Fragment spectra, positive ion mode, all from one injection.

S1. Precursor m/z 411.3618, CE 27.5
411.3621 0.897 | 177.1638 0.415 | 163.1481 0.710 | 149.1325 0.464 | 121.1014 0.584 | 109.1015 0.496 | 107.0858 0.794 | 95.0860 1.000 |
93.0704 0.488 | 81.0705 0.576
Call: Level 3: related to the [M+H-H2O]+ ion of Katonic acid methyl ester, COC(=O)C1(C)CCC2(C)CCC3(C)C(=CCC4C5(C)CCC(O)C(C)(C)C5CCC43C)C2C1, with -C2H2O (-42.0106 Da). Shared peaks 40, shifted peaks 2. That gives C29H47O+.
Peak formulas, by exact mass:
411.3621 C29H47O+ precursor
177.1638 C13H21+
163.1481 C12H19+
149.1325 C11H17+
121.1014 C9H13+
109.1015 C8H13+
107.0858 C8H11+
95.0860 C7H11+
93.0704 C7H9+
81.0705 C6H9+

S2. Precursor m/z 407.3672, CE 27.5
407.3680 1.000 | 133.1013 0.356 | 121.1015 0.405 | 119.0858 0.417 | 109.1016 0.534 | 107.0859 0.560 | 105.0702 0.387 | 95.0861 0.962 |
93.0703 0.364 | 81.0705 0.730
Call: The ion is C30H47+. (p = 0.97).
Peak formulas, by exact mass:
407.3680 C30H47+ precursor
133.1013 C10H13+
121.1015 C9H13+
119.0858 C9H11+
109.1016 C8H13+
107.0859 C8H11+
105.0702 C8H9+
95.0861 C7H11+
93.0703 C7H9+
81.0705 C6H9+

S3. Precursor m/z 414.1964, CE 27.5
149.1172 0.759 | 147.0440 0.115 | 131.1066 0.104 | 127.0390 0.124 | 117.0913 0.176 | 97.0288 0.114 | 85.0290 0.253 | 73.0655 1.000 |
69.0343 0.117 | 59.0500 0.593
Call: Likely formula C16H28O11 ([M+NH4]+, ion C16H32NO11+). (p = 0.99).
Peak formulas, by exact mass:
149.1172 C7H17O3+
147.0440 C9H7O2+
131.1066 C7H15O2+
127.0390 C6H7O3+
117.0913 C6H13O2+
97.0288 C5H5O2+
85.0290 C4H5O2+
73.0655 C4H9O+
69.0343 C4H5O+
59.0500 C3H7O+

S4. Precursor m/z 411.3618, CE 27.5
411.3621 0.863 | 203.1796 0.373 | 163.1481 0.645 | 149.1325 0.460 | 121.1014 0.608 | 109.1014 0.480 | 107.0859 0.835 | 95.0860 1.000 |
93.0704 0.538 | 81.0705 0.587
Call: The ion is C29H47O+. Class: Prenol lipids. (p = 1.00).
Peak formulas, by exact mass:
411.3621 C29H47O+ precursor
203.1796 C15H23+
163.1481 C12H19+
149.1325 C11H17+
121.1014 C9H13+
109.1014 C8H13+
107.0859 C8H11+
95.0860 C7H11+
93.0704 C7H9+
81.0705 C6H9+

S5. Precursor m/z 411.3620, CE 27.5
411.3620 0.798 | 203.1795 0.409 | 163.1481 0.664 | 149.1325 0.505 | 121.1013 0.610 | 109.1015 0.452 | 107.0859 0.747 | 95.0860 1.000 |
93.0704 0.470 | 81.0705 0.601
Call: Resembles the [M+H-H2O]+ spectrum of Katonic acid methyl ester (COC(=O)C1(C)CCC2(C)CCC3(C)C(=CCC4C5(C)CCC(O)C(C)(C)C5CCC43C)C2C1, m/z 453.3727); the precursor differs by -C2H2O. (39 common, 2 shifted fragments) Ion formula C29H47O+.
Peak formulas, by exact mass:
411.3620 C29H47O+ precursor
203.1795 C15H23+
163.1481 C12H19+
149.1325 C11H17+
121.1013 C9H13+
109.1015 C8H13+
107.0859 C8H11+
95.0860 C7H11+
93.0704 C7H9+
81.0705 C6H9+

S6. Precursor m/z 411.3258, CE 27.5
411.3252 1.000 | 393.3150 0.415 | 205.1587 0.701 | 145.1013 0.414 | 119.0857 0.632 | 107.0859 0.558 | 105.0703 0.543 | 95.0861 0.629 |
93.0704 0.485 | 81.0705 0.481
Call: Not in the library, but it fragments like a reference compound (CC(=CCCC(C)C1CCC2(C)C3=CCC4C(C)(C)C(=O)CCC4(C)C3CCC12C)C(=O)O) offset by -44.0262 = -C2H4O. (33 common, 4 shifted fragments) So [M+H]+ of C28H42O2. Treat the relationship as a lead only.
Peak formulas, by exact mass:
411.3252 C28H43O2+ precursor
393.3150 C28H41O+ loss of H2O
205.1587 C14H21O+
145.1013 C11H13+
119.0857 C9H11+
107.0859 C8H11+
105.0703 C8H9+
95.0861 C7H11+
93.0704 C7H9+
81.0705 C6H9+

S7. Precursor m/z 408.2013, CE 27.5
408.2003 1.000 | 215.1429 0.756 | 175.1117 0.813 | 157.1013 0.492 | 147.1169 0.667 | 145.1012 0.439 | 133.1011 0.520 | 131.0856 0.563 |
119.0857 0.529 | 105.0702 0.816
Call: The ion is C21H30NO7+. (p = 0.90).
Peak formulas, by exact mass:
408.2003 C21H30NO7+ precursor
215.1429 C15H19O+
175.1117 C12H15O+
157.1013 C12H13+
147.1169 C11H15+
145.1012 C11H13+
133.1011 C10H13+
131.0856 C10H11+
119.0857 C9H11+
105.0702 C8H9+

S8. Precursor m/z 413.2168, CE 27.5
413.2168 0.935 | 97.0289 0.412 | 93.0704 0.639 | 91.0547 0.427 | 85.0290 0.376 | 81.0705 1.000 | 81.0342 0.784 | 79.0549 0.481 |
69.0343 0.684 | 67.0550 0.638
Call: The ion is C21H33O8+. (p = 0.96).
Peak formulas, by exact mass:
413.2168 C21H33O8+ precursor
97.0289 C5H5O2+
93.0704 C7H9+
91.0547 C7H7+
85.0290 C4H5O2+
81.0705 C6H9+
81.0342 C5H5O+
79.0549 C6H7+
69.0343 C4H5O+
67.0550 C5H7+

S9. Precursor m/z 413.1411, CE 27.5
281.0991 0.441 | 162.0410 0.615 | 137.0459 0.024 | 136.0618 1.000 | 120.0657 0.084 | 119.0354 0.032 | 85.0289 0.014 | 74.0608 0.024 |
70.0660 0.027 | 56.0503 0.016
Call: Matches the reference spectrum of N6-Threonylcarbamoyladenosine. Formula C15H20N6O8, ion [M+H]+, structure OC1C(CO)OC(n2cnc3c(NC(=O)NC(C(=O)O)C(C)O)ncnc32)C1O. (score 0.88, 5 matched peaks).
Peak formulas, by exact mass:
281.0991 C10H13N6O4+ from *n1cnc2c(NC(=O)NC(C(=O)O)C(C)O)ncnc21
162.0410 C6H4N5O+
136.0618 C5H6N5+ protonated adenine
120.0657 C4H10NO3+ from *NC(C(=O)O)C(C)O
119.0354 C5H3N4+
85.0289 C4H5O2+
74.0608 C3H8NO+

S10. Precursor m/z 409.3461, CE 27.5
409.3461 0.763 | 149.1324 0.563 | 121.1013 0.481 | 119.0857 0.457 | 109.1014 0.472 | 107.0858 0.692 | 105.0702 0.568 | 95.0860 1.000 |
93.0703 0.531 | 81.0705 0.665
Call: The ion is C29H45O+. (p = 1.00).
Peak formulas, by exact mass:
409.3461 C29H45O+ precursor
149.1324 C11H17+
121.1013 C9H13+
119.0857 C9H11+
109.1014 C8H13+
107.0858 C8H11+
105.0702 C8H9+
95.0860 C7H11+
93.0703 C7H9+
81.0705 C6H9+

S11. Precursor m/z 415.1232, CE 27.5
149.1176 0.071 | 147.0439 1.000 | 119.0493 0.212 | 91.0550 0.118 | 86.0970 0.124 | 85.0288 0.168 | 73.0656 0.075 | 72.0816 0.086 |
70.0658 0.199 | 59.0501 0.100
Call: C20H20FN4O3S+ fits the precursor and fragments; [M+H]+ of C20H19FN4O3S. Structure not assigned.
Peak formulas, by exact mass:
147.0439 C9H7O2+
119.0493 C8H7O+
86.0970 C5H12N+
85.0288 C4H5O2+
73.0656 C4H9O+
72.0816 C4H10N+
70.0658 C4H8N+
59.0501 C3H7O+

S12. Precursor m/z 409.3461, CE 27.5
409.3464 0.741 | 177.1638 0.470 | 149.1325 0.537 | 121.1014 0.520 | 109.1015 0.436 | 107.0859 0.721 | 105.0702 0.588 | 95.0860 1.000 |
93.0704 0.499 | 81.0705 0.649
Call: The ion is C29H45O+. (p = 0.99).
Peak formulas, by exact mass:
409.3464 C29H45O+ precursor
177.1638 C13H21+
149.1325 C11H17+
121.1014 C9H13+
109.1015 C8H13+
107.0859 C8H11+
105.0702 C8H9+
95.0860 C7H11+
93.0704 C7H9+
81.0705 C6H9+

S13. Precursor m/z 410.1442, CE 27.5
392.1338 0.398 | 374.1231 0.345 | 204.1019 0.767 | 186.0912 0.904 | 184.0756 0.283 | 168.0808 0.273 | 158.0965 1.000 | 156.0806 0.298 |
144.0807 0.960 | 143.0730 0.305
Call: The ion is C19H24NO9+. (p = 1.00).
Peak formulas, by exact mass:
392.1338 C19H22NO8+ loss of H2O
374.1231 C19H20NO7+ loss of 2 H2O
204.1019 C12H14NO2+
186.0912 C12H12NO+
184.0756 C12H10NO+
168.0808 C12H10N+
158.0965 C11H12N+
156.0806 C11H10N+
144.0807 C10H10N+
143.0730 C10H9N+•

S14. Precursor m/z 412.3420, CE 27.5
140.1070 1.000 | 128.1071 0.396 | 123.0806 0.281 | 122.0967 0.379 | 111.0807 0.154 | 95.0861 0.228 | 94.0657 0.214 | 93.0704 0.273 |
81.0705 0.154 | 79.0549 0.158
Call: The ion is C24H46NO4+. (p = 0.93).
Peak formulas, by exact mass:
140.1070 C8H14NO+
128.1071 C7H14NO+
123.0806 C8H11O+
122.0967 C8H12N+
111.0807 C7H11O+
95.0861 C7H11+
94.0657 C6H8N+
93.0704 C7H9+
81.0705 C6H9+
79.0549 C6H7+

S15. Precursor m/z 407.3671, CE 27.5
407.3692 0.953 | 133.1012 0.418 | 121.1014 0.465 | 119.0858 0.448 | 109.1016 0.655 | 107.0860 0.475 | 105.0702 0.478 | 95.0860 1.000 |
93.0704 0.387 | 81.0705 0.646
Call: The ion is C30H47+. (p = 0.97).
Peak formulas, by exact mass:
407.3692 C30H47+ precursor
133.1012 C10H13+
121.1014 C9H13+
119.0858 C9H11+
109.1016 C8H13+
107.0860 C8H11+
105.0702 C8H9+
95.0860 C7H11+
93.0704 C7H9+
81.0705 C6H9+

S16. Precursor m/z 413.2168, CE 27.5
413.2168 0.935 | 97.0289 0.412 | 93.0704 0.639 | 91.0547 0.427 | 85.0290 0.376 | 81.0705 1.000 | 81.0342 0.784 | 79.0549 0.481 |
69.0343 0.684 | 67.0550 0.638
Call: The ion is C21H33O8+. (p = 0.96).
Peak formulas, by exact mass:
413.2168 C21H33O8+ precursor
97.0289 C5H5O2+
93.0704 C7H9+
91.0547 C7H7+
85.0290 C4H5O2+
81.0705 C6H9+
81.0342 C5H5O+
79.0549 C6H7+
69.0343 C4H5O+
67.0550 C5H7+

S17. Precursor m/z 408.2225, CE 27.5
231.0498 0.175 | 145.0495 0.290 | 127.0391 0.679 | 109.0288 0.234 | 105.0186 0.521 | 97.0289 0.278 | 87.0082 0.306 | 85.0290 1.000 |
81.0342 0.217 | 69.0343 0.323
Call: Likely formula C18H30O9 ([M+NH4]+, ion C18H34NO9+). (p = 0.98).
Peak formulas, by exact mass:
145.0495 C6H9O4+
127.0391 C6H7O3+
109.0288 C6H5O2+
105.0186 C3H5O4+
97.0289 C5H5O2+
87.0082 C3H3O3+
85.0290 C4H5O2+
81.0342 C5H5O+
69.0343 C4H5O+

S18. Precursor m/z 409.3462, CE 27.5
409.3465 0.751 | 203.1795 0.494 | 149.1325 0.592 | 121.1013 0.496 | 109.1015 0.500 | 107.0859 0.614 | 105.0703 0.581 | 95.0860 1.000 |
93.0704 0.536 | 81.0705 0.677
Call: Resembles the [M+H-H2O]+ spectrum of Katonic acid methyl ester (COC(=O)C1(C)CCC2(C)CCC3(C)C(=CCC4C5(C)CCC(O)C(C)(C)C5CCC43C)C2C1, m/z 453.3727); the precursor differs by -C2H4O. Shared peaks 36, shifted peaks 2. That gives C29H45O+.
Peak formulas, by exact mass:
409.3465 C29H45O+ precursor
203.1795 C15H23+
149.1325 C11H17+
121.1013 C9H13+
109.1015 C8H13+
107.0859 C8H11+
105.0703 C8H9+
95.0860 C7H11+
93.0704 C7H9+
81.0705 C6H9+

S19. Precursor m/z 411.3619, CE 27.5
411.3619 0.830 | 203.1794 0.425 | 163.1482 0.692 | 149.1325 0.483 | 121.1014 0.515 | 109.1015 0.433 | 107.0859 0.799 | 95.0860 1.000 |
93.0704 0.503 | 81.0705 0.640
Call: The ion is C29H47O+. (p = 1.00).
Peak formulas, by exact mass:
411.3619 C29H47O+ precursor
203.1794 C15H23+
163.1482 C12H19+
149.1325 C11H17+
121.1014 C9H13+
109.1015 C8H13+
107.0859 C8H11+
95.0860 C7H11+
93.0704 C7H9+
81.0705 C6H9+

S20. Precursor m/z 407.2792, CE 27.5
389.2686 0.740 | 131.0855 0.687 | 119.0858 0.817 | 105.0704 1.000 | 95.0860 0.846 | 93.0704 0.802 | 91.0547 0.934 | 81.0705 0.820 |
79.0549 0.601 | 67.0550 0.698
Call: The ion is C24H39O5+. (p = 1.00).
Peak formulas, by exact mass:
389.2686 C24H37O4+ loss of H2O
131.0855 C10H11+
119.0858 C9H11+
105.0704 C8H9+
95.0860 C7H11+
93.0704 C7H9+
91.0547 C7H7+
81.0705 C6H9+
79.0549 C6H7+
67.0550 C5H7+

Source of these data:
Organism listed for the study: Sesbania cannabina
Mass spectrometer: Q Exactive
Project: Reference metabolome of Sesbania cannabina, several tissues, redundant spectra removed
